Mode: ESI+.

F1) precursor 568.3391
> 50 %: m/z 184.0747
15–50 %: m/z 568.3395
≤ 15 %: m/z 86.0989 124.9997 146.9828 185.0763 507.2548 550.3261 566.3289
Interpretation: Composition C30H51NO7P+; not identified further. RT 8.0 min.
Assigned peaks: m/z 124.9997 C2H6O4P+; m/z 184.0747 C5H15NO4P+; m/z 568.3395 C30H51NO7P+ precursor

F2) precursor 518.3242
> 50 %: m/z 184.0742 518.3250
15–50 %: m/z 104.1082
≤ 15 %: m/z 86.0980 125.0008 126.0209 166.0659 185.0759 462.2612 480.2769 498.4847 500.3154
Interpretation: Lipid: LPC 18:3 (C26H48NO7P, [M+H]+). RT 7.8 min.
Assigned peaks: m/z 104.1082 C5H14NO+; m/z 125.0008 C2H6O4P+; m/z 184.0742 C5H15NO4P+; m/z 500.3154 C26H47NO6P+ (H2O lost); m/z 518.3250 C26H49NO7P+ precursor

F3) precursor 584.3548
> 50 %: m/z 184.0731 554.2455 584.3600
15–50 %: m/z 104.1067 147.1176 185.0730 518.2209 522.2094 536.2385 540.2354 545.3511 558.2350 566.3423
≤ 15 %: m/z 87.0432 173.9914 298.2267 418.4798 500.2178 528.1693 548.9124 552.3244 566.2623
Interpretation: Not annotated. RT 5.8 min.

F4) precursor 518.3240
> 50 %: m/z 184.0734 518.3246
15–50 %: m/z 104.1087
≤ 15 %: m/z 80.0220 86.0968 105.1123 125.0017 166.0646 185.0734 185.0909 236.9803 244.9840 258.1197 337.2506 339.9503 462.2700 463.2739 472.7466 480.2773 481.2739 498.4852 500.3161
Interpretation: Fragments are those of a lysophosphatidylcholine. Mass fits LPC 18:3, C26H48NO7P, as [M+H]+. RT 7.8 min.
Assigned peaks: m/z 86.0968 C5H12N+; m/z 184.0734 C5H15NO4P+; m/z 500.3161 C26H47NO6P+ (H2O lost); m/z 518.3246 C26H49NO7P+ precursor

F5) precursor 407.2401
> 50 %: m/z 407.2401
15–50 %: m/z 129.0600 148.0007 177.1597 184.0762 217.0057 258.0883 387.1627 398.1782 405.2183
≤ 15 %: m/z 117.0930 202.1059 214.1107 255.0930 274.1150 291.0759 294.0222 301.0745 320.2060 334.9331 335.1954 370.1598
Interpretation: No confident match or formula. RT 7.4 min.

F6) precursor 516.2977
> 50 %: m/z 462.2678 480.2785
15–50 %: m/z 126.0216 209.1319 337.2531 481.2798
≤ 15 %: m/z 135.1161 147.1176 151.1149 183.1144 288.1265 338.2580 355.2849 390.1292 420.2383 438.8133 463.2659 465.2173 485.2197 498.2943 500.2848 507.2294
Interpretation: Composition C26H46NO7S+; not identified further. Likely class: Steroids and steroid derivatives. RT 7.0 min.
Assigned peaks: m/z 126.0216 C2H8NO3S+; m/z 147.1176 C11H15+; m/z 337.2531 C24H33O+ (C2H13NO6S lost); m/z 355.2849 C21H39O4+ (C5H7NO3S lost); m/z 480.2785 C26H42NO5S+ (2 H2O lost)

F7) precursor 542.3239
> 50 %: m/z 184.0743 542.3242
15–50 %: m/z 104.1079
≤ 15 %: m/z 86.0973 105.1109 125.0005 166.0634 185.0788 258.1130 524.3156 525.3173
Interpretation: [M+H]+ of LPC 20:5, C28H48NO7P (rule-based lipid annotation). RT 7.8 min.
Assigned peaks: m/z 86.0973 C5H12N+; m/z 104.1079 C5H14NO+; m/z 125.0005 C2H6O4P+; m/z 184.0743 C5H15NO4P+; m/z 524.3156 C28H47NO6P+ (H2O lost); m/z 542.3242 C28H49NO7P+ precursor

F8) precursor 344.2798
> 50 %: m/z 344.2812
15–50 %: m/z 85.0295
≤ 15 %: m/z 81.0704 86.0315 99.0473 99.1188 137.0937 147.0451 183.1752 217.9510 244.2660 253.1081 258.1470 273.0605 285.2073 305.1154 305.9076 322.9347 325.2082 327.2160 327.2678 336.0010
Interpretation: Composition C19H38NO4+; not identified further. RT 7.0 min.
Assigned peaks: m/z 81.0704 C6H9+; m/z 85.0295 C4H5O2+; m/z 183.1752 C12H23O+ (C7H15NO3 lost); m/z 285.2073 C16H29O4+ (C3H9N lost); m/z 344.2812 C19H38NO4+ precursor

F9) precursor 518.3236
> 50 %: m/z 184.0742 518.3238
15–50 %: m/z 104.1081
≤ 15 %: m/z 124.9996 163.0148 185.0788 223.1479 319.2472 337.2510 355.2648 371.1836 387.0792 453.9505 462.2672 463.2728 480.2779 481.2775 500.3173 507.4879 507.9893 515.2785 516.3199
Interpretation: lysophosphatidylcholine; LPC 18:3; C26H48NO7P; [M+H]+. RT 7.8 min.
Assigned peaks: m/z 104.1081 C5H14NO+; m/z 124.9996 C2H6O4P+; m/z 184.0742 C5H15NO4P+; m/z 337.2510 C17H38O4P+ (C9H11NO3 lost); m/z 355.2648 C24H35O2+ (C2H14NO5P lost)

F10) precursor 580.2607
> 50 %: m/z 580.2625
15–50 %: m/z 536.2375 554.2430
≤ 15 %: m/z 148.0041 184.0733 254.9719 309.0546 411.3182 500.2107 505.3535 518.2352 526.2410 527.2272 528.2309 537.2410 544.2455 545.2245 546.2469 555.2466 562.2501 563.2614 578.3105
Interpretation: Not annotated. RT 6.1 min.

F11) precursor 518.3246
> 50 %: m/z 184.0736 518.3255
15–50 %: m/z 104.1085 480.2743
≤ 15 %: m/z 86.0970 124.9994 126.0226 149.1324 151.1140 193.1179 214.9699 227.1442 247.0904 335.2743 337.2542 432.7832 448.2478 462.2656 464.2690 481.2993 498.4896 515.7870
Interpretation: Level 3: LPC 18:3 | C26H48NO7P | [M+H]+. RT 7.7 min.
Assigned peaks: m/z 86.0970 C5H12N+; m/z 124.9994 C2H6O4P+; m/z 149.1324 C11H17+; m/z 184.0736 C5H15NO4P+; m/z 227.1442 C16H19O+; m/z 335.2743 C25H35+ (CH14NO7P lost); m/z 337.2542 C24H33O+ (C2H16NO6P lost); m/z 448.2478 C21H39NO7P+ (C5H10 lost); m/z 518.3255 C26H49NO7P+ precursor

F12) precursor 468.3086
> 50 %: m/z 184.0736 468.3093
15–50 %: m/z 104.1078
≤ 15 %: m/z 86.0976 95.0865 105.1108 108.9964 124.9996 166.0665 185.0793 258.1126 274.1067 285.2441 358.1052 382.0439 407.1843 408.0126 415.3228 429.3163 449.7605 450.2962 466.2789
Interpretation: Fragments are those of a lysophosphatidylcholine. Mass fits LPC 14:0, C22H46NO7P, as [M+H]+. RT 7.6 min.
Assigned peaks: m/z 86.0976 C5H12N+; m/z 104.1078 C5H14NO+; m/z 124.9996 C2H6O4P+; m/z 184.0736 C5H15NO4P+; m/z 285.2441 C17H33O3+ (C5H14NO4P lost); m/z 468.3093 C22H47NO7P+ precursor

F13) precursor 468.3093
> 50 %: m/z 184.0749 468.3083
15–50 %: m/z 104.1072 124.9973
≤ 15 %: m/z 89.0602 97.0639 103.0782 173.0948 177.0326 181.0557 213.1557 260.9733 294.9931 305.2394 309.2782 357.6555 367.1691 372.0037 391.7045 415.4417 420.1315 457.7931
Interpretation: Lipid: LPC 14:0 (C22H46NO7P, [M+H]+). RT 7.6 min.
Assigned peaks: m/z 89.0602 C4H9O2+; m/z 104.1072 C5H14NO+; m/z 177.0326 C6H10O4P+; m/z 184.0749 C5H15NO4P+; m/z 468.3083 C22H47NO7P+ precursor

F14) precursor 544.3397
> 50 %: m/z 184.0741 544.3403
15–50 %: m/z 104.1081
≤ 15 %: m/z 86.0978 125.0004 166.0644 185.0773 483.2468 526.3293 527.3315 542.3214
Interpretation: Lipid: LPC 20:4 (C28H50NO7P, [M+H]+). The chain is known only by its carbons and double bonds. RT 8.1 min.
Assigned peaks: m/z 104.1081 C5H14NO+; m/z 125.0004 C2H6O4P+; m/z 184.0741 C5H15NO4P+; m/z 544.3403 C28H51NO7P+ precursor

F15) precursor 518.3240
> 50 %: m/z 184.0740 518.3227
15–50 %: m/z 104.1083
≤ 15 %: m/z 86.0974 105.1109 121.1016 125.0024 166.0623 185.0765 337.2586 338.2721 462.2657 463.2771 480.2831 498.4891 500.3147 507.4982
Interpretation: LPC 18:3, C26H48NO7P, [M+H]+; lysophosphatidylcholine by its class-specific fragments. The chain is known only by its carbons and double bonds. RT 7.7 min.
Assigned peaks: m/z 86.0974 C5H12N+; m/z 104.1083 C5H14NO+; m/z 184.0740 C5H15NO4P+; m/z 500.3147 C26H47NO6P+ (H2O lost); m/z 518.3227 C26H49NO7P+ precursor

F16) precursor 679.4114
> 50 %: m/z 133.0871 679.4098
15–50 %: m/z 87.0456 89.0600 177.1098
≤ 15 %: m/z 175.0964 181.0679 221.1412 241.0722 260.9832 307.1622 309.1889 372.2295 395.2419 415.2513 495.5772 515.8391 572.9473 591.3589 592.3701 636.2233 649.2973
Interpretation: No annotation. RT 4.6 min.

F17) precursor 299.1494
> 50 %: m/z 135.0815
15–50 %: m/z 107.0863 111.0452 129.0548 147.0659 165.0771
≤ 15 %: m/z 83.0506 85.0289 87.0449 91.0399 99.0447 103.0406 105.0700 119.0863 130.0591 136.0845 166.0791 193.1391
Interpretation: Ion C15H23O6+, likely [M+H]+ of C15H22O6; structure open. RT 4.4 min.
Candidates for C15H22O6 [M+H]+, with the chance of each: Cc1ccc(C2OCC(O)C(C(O)C(O)CO)O2)cc1C, p=0.17; Cc1ccc(C2OC(CO)C(O)C(C(O)CO)O2)cc1C, p=0.08; Cc1ccc(C2OCC(O)C(C(O)C(O)CO)O2)c(C)c1, p=0.06; other, p=0.69
Assigned peaks: m/z 85.0289 C4H5O2+; m/z 87.0449 C4H7O2+; m/z 99.0447 C5H7O2+; m/z 107.0863 C8H11+ (C7H12O6 lost); m/z 111.0452 C6H7O2+ (C9H16O4 lost); m/z 119.0863 C9H11+ (C6H12O6 lost); m/z 129.0548 C6H9O3+ (C9H14O3 lost); m/z 135.0815 C9H11O+ (C6H12O5 lost); m/z 147.0659 C6H11O4+ (C9H12O2 lost); m/z 165.0771 C6H13O5+ (C9H10O lost)

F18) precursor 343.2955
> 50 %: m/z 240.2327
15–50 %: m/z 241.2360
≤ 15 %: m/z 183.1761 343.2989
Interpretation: Composition C19H39N2O3+; not identified further. RT 6.7 min.
Assigned peaks: m/z 183.1761 C12H23O+ (C7H16N2O2 lost); m/z 240.2327 C15H30NO+ (C4H9NO2 lost); m/z 343.2989 C19H39N2O3+ precursor

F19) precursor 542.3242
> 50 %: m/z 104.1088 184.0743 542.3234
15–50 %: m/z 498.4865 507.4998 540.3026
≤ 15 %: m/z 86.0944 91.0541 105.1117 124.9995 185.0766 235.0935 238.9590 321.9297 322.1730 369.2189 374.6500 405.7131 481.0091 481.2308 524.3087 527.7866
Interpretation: [M+H]+ of LPC 20:5, C28H48NO7P (rule-based lipid annotation). RT 7.8 min.
Assigned peaks: m/z 91.0541 C7H7+; m/z 124.9995 C2H6O4P+; m/z 184.0743 C5H15NO4P+; m/z 542.3234 C28H49NO7P+ precursor

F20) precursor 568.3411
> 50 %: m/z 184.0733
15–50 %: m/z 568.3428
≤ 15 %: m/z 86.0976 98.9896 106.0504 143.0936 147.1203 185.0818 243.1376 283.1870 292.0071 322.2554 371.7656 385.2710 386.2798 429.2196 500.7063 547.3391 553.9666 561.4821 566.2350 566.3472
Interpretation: lysophosphatidylcholine; LPC 22:6; C30H50NO7P; [M+H]+. Double-bond position and branching are not determined. RT 8.1 min.
Assigned peaks: m/z 86.0976 C5H12N+; m/z 106.0504 C3H8NO3+; m/z 184.0733 C5H15NO4P+; m/z 185.0818 C9H13O4+; m/z 243.1376 C9H24O5P+; m/z 568.3428 C30H51NO7P+ precursor

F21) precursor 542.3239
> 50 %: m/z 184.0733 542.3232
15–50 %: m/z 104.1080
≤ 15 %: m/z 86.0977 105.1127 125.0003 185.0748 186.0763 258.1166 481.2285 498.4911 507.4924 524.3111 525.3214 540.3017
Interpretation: lysophosphatidylcholine; LPC 20:5; C28H48NO7P; [M+H]+. RT 7.8 min.
Assigned peaks: m/z 104.1080 C5H14NO+; m/z 125.0003 C2H6O4P+; m/z 184.0733 C5H15NO4P+; m/z 542.3232 C28H49NO7P+ precursor

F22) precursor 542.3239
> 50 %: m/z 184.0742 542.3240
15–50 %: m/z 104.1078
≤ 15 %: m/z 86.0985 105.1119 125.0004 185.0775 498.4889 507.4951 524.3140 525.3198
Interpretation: Lipid: LPC 20:5 (C28H48NO7P, [M+H]+). RT 7.7 min.
Assigned peaks: m/z 104.1078 C5H14NO+; m/z 125.0004 C2H6O4P+; m/z 184.0742 C5H15NO4P+; m/z 542.3240 C28H49NO7P+ precursor

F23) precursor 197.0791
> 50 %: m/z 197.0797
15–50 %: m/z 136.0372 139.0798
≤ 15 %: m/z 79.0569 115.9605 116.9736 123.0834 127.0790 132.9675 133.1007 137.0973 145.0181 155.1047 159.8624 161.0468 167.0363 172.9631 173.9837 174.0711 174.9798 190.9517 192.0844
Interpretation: No annotation. RT 4.8 min.

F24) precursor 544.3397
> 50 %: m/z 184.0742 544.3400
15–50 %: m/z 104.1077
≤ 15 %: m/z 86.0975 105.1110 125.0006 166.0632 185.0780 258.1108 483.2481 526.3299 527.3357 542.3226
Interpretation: Level 3: LPC 20:4 | C28H50NO7P | [M+H]+. RT 8.1 min.
Assigned peaks: m/z 86.0975 C5H12N+; m/z 104.1077 C5H14NO+; m/z 125.0006 C2H6O4P+; m/z 184.0742 C5H15NO4P+; m/z 526.3299 C28H49NO6P+ (H2O lost); m/z 544.3400 C28H51NO7P+ precursor

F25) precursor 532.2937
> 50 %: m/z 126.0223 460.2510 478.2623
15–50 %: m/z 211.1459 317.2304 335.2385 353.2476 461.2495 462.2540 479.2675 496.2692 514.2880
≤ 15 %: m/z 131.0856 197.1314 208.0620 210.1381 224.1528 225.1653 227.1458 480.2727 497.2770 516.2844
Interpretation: Ion C26H46NO8S+, likely [M+H]+ of C26H45NO8S; structure open. RT 4.6 min.
Assigned peaks: m/z 126.0223 C2H8NO3S+; m/z 131.0856 C10H11+; m/z 208.0620 C10H10NO4+; m/z 225.1653 C17H21+; m/z 317.2304 C21H33S+; m/z 335.2385 C24H31O+ (C2H15NO7S lost); m/z 460.2510 C23H40O7S+•

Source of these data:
Organism: Mus musculus
MS platform: maXis 4G
Preparation in this study: Plasma extracted with 100% methanol, lyophilized, resuspended in 50:50 methanol:water; undiluted and 10x dilution injected; LC-MS/MS on maXis 4G qTOF.
Sample: extract: methanol; dose: undiluted; material: portal vein blood plasma; setting: germ-free
Data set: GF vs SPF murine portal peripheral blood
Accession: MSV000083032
